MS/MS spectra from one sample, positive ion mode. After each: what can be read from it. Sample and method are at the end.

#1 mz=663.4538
> 87.0440  18.0
> 439.2050  24.5 <C26H32O4P+>
> 440.2041  16.4
> 495.2648  100.0 <C30H40O4P+>
> 496.2689  57.3
> 551.3300  64.4 <C34H48O4P+>
> 552.3325  80.2
> 607.3881  52.6 <C38H56O4P+>
> 608.3893  25.9
> 663.4518  13.7 <C42H64O4P+ precursor>
-> C42H63O4P, [M+H]+: Tris(2,4-di-tert-butylphenyl)phosphate or an isomer (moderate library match). CC(C)(C)c1ccc(OP(=O)(Oc2ccc(C(C)(C)C)cc2C(C)(C)C)Oc2ccc(C(C)(C)C)cc2C(C)(C)C)c(C(C)(C)C)c1. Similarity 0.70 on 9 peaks. RT 12.8 min.

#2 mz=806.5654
> 81.0265  14.0
> 99.0792  14.9 <C6H11O+>
> 184.0748  100.0
> 256.2428  13.5
> 371.2408  14.0
> 373.2159  13.3
> 475.3522  13.7 <C26H52O5P+>
> 603.5311  15.3
> 623.4988  16.7
> 624.5118  16.2
-> PC 38:6, C46H80NO8P, [M+H]+; phosphatidylcholine by its class-specific fragments. RT 11.6 min.

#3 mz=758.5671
> 124.9979  13.6
> 147.0653  14.6 <C6H11O4+>
> 184.0728  100.0 <C5H15NO4P+>
> 185.0730  17.8
> 225.0821  13.4
> 284.8684  13.8
> 417.2743  12.5 <C22H42O5P+>
> 576.4927  17.5
> 641.5052  17.1 <C41H70O3P+>
> 756.4637  18.0
-> Fragments are those of a phosphatidylcholine. Mass fits PC 34:2, C42H80NO8P, as [M+H]+. Sum composition; the individual chains are not resolved. RT 11.8 min.

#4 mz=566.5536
> 264.2687  100.0 <C18H34N+>
> 265.2696  17.9
> 266.2745  12.4
> 281.2935  12.3
> 282.2783  42.8 <C18H36NO+>
> 282.3113  20.6
> 283.2832  24.2
> 299.3073  12.6
> 310.3094  47.0 <C20H40NO+>
> 311.3115  13.5
-> Fragments are those of a ceramide. Mass fits Cer 18:1;O2/18:0, C36H71NO3, as [M+H]+. Double-bond positions are not determined. RT 11.0 min.

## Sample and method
Study organism: Homo sapiens
MS platform: maXis
Preparation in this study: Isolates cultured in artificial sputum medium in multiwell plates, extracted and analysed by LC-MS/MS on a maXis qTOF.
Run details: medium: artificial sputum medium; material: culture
Project: CF Strains ASM Media
Keywords: Cystic Fibrosis, isolates, pathogen
